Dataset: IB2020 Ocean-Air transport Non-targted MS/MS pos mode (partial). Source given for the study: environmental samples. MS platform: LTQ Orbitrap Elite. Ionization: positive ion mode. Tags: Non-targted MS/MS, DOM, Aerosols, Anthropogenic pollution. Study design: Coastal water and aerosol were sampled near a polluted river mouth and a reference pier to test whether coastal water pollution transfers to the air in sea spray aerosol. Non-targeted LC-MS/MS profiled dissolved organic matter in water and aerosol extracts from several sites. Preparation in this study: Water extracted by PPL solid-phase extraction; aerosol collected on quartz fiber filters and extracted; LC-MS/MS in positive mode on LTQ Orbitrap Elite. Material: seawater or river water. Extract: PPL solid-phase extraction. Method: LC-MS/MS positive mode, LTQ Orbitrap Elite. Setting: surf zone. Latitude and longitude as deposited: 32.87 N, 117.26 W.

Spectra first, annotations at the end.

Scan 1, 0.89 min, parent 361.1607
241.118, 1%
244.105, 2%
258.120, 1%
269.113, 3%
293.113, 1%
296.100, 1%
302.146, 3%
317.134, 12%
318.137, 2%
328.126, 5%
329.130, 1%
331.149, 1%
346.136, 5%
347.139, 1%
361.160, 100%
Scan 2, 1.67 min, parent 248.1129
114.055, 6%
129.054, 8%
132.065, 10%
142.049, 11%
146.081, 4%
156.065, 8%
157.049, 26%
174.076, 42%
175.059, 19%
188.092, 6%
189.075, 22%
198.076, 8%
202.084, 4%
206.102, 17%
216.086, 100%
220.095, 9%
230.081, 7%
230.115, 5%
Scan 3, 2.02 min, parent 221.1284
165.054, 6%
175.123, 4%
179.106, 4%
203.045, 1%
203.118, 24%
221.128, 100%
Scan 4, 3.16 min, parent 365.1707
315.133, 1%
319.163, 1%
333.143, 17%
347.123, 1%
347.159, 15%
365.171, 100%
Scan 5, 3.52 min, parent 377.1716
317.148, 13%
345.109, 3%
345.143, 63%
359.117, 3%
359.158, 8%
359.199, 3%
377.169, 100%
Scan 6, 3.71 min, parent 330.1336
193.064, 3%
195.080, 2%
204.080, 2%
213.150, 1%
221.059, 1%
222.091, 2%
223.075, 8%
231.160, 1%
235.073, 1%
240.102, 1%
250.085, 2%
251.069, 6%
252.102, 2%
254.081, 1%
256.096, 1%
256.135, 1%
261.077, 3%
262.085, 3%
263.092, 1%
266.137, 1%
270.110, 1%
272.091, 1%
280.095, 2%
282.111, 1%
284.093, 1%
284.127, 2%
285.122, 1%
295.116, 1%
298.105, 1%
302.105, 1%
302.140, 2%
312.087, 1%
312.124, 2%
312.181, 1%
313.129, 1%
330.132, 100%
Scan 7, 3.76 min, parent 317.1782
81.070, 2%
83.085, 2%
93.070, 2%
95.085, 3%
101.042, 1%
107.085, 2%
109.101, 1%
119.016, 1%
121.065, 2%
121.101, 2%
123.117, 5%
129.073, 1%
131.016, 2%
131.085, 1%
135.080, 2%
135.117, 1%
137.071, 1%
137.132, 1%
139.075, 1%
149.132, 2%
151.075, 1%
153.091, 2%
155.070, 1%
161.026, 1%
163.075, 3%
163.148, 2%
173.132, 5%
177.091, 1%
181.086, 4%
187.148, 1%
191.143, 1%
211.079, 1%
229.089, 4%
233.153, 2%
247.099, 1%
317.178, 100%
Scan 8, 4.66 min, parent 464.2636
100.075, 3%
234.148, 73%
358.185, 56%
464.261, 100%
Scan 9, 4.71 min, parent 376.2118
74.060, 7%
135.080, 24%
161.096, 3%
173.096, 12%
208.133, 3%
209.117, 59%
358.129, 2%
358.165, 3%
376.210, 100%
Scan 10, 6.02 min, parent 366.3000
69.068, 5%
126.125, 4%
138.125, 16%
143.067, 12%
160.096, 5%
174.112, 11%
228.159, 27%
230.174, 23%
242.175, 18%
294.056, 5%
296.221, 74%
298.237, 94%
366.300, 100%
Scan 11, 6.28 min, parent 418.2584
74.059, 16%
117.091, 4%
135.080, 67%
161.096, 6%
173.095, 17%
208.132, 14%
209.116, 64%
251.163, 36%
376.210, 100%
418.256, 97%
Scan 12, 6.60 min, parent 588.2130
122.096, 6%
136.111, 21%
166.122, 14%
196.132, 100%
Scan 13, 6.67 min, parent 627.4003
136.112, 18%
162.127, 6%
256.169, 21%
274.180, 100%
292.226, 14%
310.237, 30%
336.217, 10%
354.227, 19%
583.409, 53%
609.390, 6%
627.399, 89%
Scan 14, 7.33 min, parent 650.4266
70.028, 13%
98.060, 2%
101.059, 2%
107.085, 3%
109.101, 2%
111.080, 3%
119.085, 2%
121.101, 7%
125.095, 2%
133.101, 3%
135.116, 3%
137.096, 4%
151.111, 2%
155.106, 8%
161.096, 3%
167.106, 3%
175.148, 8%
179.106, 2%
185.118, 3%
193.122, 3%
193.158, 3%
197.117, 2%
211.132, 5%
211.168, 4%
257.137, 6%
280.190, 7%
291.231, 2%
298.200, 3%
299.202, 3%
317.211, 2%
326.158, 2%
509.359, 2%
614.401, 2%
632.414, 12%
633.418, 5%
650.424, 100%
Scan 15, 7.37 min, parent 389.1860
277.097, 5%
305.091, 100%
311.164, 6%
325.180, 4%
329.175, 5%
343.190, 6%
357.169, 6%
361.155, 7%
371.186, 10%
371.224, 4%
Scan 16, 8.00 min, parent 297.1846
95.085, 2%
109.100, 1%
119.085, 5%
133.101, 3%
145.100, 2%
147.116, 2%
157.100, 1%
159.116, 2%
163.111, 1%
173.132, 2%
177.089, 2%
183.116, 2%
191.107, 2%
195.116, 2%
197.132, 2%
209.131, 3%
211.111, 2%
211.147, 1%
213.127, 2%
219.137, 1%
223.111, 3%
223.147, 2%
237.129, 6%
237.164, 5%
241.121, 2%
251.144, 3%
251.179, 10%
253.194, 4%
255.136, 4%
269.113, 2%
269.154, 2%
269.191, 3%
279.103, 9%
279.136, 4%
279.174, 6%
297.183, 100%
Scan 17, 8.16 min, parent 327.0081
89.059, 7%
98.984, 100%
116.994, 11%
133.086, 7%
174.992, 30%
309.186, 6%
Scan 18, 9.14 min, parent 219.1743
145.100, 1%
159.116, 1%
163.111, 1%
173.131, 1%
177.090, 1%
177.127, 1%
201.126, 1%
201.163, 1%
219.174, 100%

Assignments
1 (361.1607): Likely formula C15H24N2O8 ([M+H]+, ion C15H25N2O8+). Likely class: Carboxylic acids and derivatives.
Possible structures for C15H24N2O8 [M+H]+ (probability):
COC1=C(NC(C(=O)O)C(C)O)CC(O)(CO)CC1=NC=C(O)CO (in silico) (0.14)
COC1=C(NCC(C)=O)CC(O)(CO)C(O)C1=NC(C(=O)O)C(C)O (0.12)
something else (0.74)
Peak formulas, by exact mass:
361.160 precursor
346.136 C14H22N2O8+•
331.149 C14H23N2O7+ (loss of CH2O)
328.126 C14H20N2O7+•
317.134 C13H21N2O7+ (loss of C2H4O)
302.146 C13H22N2O6+•
293.113 C14H17N2O5+ (loss of CH8O3)
269.113 C12H17N2O5+ (loss of C3H8O3)
244.105 C10H16N2O5+•
241.118 C11H17N2O4+
2 (248.1129): Likely formula C10H17NO6 ([M+H]+, ion C10H18NO6+). Likely class: Carboxylic acids and derivatives.
Peak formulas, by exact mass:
216.086 C9H14NO5+ (loss of CH4O)
206.102 C8H16NO5+ (loss of C2H2O)
198.076 C9H12NO4+ (loss of CH6O2)
189.075 C8H13O5+ (loss of C2H5NO)
175.059 C7H11O5+ (loss of C3H7NO)
174.076 C7H12NO4+ (loss of C3H6O2)
157.049 C7H9O4+ (loss of C3H9NO2)
156.065 C7H10NO3+ (loss of C3H8O3)
146.081 C6H12NO3+
142.049 C6H8NO3+
132.065 C5H10NO3+
129.054 C6H9O3+
114.055 C5H8NO2+
3 (221.1284): Likely formula C12H16N2O2 ([M+H]+, ion C12H17N2O2+). (p = 0.78).
Possible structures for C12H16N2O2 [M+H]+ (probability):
4-(5,6,7,8-tetrahydro-1,8-naphthyridin-2-yl)butanoic acid, O=C(O)CCCc1ccc2c(n1)NCCC2 (0.16)
something else (0.84)
Peak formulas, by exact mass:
221.128 precursor
203.118 C12H15N2O+ (loss of H2O)
179.106 C11H15O2+ (loss of CH2N2)
175.123 C11H15N2+ (loss of CH2O2)
4 (365.1707): Likely formula C18H24N2O6 ([M+H]+, ion C18H25N2O6+).
Peak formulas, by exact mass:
365.171 precursor
347.159 C18H23N2O5+ (loss of H2O)
333.143 C17H21N2O5+ (loss of CH4O)
315.133 C17H19N2O4+ (loss of CH6O2)
5 (377.1716): Likely formula C19H24N2O6 ([M+H]+, ion C19H25N2O6+).
Peak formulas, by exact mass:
377.169 precursor
359.158 C19H23N2O5+ (loss of H2O)
345.143 C18H21N2O5+ (loss of CH4O)
317.148 C17H21N2O4+ (loss of C2H4O2)
6 (330.1336): Likely formula C18H19NO5 ([M+H]+, ion C18H20NO5+).
Peak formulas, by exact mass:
330.132 precursor
313.129 C18H19NO4+•
284.127 C17H18NO3+ (loss of CH2O2)
282.111 C17H16NO3+ (loss of CH4O2)
272.091 C15H14NO4+ (loss of C3H6O)
263.092 C17H13NO2+•
262.085 C17H12NO2+ (loss of CH8O3)
261.077 C17H11NO2+•
256.096 C15H14NO3+ (loss of C3H6O2)
254.081 C15H12NO3+ (loss of C3H8O2)
252.102 C16H14NO2+ (loss of C2H6O3)
251.069 C16H11O3+ (loss of C2H9NO2)
250.085 C16H12NO2+ (loss of C2H8O3)
240.102 C15H14NO2+ (loss of C3H6O3)
223.075 C15H11O2+
222.091 C15H12NO+
221.059 C15H9O2+
204.080 C15H10N+
195.080 C14H11O+
193.064 C14H9O+
7 (317.1782): Ion formula probably C16H29O4S+. This ion alone may not settle the call.
Peak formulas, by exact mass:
317.178 precursor
247.099 C11H19O4S+ (loss of C5H10)
233.153 C15H21O2+ (loss of CH8O2S)
229.089 C11H17O3S+ (loss of C5H12O)
191.143 C13H19O+
187.148 C14H19+
181.086 C10H13O3+
173.132 C13H17+
163.148 C12H19+
163.075 C10H11O2+
161.026 C6H9O3S+
155.070 C8H11O3+
153.091 C9H13O2+
151.075 C9H11O2+
149.132 C11H17+
139.075 C8H11O2+
137.132 C10H17+
135.117 C10H15+
135.080 C9H11O+
131.085 C10H11+
131.016 C5H7O2S+
129.073 C7H13S+
123.117 C9H15+
121.101 C9H13+
121.065 C8H9O+
119.016 C4H7O2S+
109.101 C8H13+
107.085 C8H11+
101.042 C5H9S+
95.085 C7H11+
93.070 C7H9+
83.085 C6H11+
81.070 C6H9+
8 (464.2636): Ion formula probably C25H38NO7+. (p = 0.54).
Peak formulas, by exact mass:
464.261 precursor
358.185 C17H28NO7+
234.148 C14H20NO2+
100.075 C5H10NO+
9 (376.2118): Likely formula C21H29NO5 ([M+H]+, ion C21H30NO5+). Likely class: Benzene and substituted derivatives.
Possible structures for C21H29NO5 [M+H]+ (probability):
CC(C)(c1ccc(OCC(O)CN)cc1)c1ccc(OCC(O)CO)cc1 (0.34)
something else (0.66)
Peak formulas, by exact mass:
376.210 precursor
209.117 C12H17O3+
208.133 C12H18NO2+
173.096 C12H13O+
161.096 C11H13O+
135.080 C9H11O+
74.060 C3H8NO+
10 (366.3000): Composition C22H40NO3+; not identified further. (p = 0.95).
Peak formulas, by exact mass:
366.300 precursor
298.237 C17H32NO3+ (loss of C5H8)
296.221 C17H30NO3+ (loss of C5H10)
242.175 C13H24NO3+
230.174 C12H24NO3+
228.159 C12H22NO3+
174.112 C8H16NO3+
160.096 C7H14NO3+
11 (418.2584): Likely formula C24H35NO5 ([M+H]+, ion C24H36NO5+). Likely class: Benzene and substituted derivatives.
Possible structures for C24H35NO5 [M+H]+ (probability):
CC(C)OCC(O)COc1ccc(C(C)(C)c2ccc(OCC(O)CN)cc2)cc1 (in silico) (0.14)
something else (0.86)
Peak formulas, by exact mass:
418.256 precursor
376.210 C21H30NO5+ (loss of C3H6)
251.163 C15H23O3+
209.116 C12H17O3+
208.132 C12H18NO2+
173.095 C12H13O+
161.096 C11H13O+
135.080 C9H11O+
117.091 C6H13O2+
74.059 C3H8NO+
12 (588.2130): Precursor ion composition C22H38NO17+; no structure assigned.
Peak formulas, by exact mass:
196.132 C11H18NO2+
166.122 C10H16NO+
136.111 C9H14N+
122.096 C8H12N+
13 (627.4003): Likely formula C36H54N2O7 ([M+H]+, ion C36H55N2O7+).
Peak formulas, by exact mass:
627.399 precursor
583.409 C35H55N2O5+ (loss of CO2)
354.227 C19H32NO5+
336.217 C19H30NO4+
310.237 C18H32NO3+
292.226 C18H30NO2+
274.180 C17H24NO2+
256.169 C17H22NO+
162.127 C11H16N+
136.112 C9H14N+
14 (650.4266): Ion formula probably C36H60NO9+. (p = 0.61).
Peak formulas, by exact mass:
650.424 precursor
632.414 C36H58NO8+ (loss of H2O)
614.401 C36H56NO7+ (loss of 2 H2O)
326.158 C16H24NO6+
317.211 C20H29O3+
298.200 C16H28NO4+
291.231 C19H31O2+
280.190 C16H26NO3+
257.137 C13H21O5+
211.168 C13H23O2+
211.132 C12H19O3+
197.117 C11H17O3+
193.158 C13H21O+
193.122 C12H17O2+
179.106 C11H15O2+
175.148 C13H19+
167.106 C10H15O2+
161.096 C11H13O+
155.106 C9H15O2+
151.111 C10H15O+
137.096 C9H13O+
135.116 C10H15+
133.101 C10H13+
125.095 C8H13O+
121.101 C9H13+
119.085 C9H11+
111.080 C7H11O+
109.101 C8H13+
107.085 C8H11+
101.059 C5H9O2+
98.060 C5H8NO+
70.028 C3H4NO+
15 (389.1860): No annotation.
16 (297.1846): Composition C20H25O2+; not identified further.
Peak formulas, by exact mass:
297.183 precursor
279.174 C20H23O+ (loss of H2O)
253.194 C19H25+ (loss of CO2)
251.179 C19H23+ (loss of CH2O2)
241.121 C16H17O2+ (loss of C4H8)
223.147 C17H19+ (loss of C3H6O2)
223.111 C16H15O+ (loss of C4H10O)
219.137 C14H19O2+ (loss of C6H6)
213.127 C15H17O+ (loss of C5H8O)
211.147 C16H19+ (loss of C4H6O2)
211.111 C15H15O+ (loss of C5H10O)
209.131 C16H17+ (loss of C4H8O2)
197.132 C15H17+
195.116 C15H15+
191.107 C12H15O2+
183.116 C14H15+
177.089 C11H13O2+
173.132 C13H17+
163.111 C11H15O+
159.116 C12H15+
157.100 C12H13+
147.116 C11H15+
145.100 C11H13+
133.101 C10H13+
119.085 C9H11+
109.100 C8H13+
95.085 C7H11+
17 (327.0081): Composition C9H19Cl3O4P+; not identified further. Likely class: Organic phosphoric acids and derivatives.
Possible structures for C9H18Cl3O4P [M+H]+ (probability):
Tris(1-chloro-2-propyl)phosphate, CC(CCl)OP(=O)(OC(C)CCl)OC(C)CCl (0.28)
bis(1-chloropropan-2-yl) 2-chloropropyl phosphate, CC(Cl)COP(=O)(OC(C)CCl)OC(C)CCl (0.05)
Tris(2-chloropropyl) phosphate, CC(Cl)COP(=O)(OCC(C)Cl)OCC(C)Cl (0.04)
something else (0.63)
18 (219.1743): Composition C15H23O+; not identified further. (p = 1.00).
Peak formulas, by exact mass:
219.174 precursor
201.163 C15H21+ (loss of H2O)
177.127 C12H17O+ (loss of C3H6)
173.131 C13H17+ (loss of C2H6O)
163.111 C11H15O+ (loss of C4H8)
159.116 C12H15+ (loss of C3H8O)
145.100 C11H13+ (loss of C4H10O)
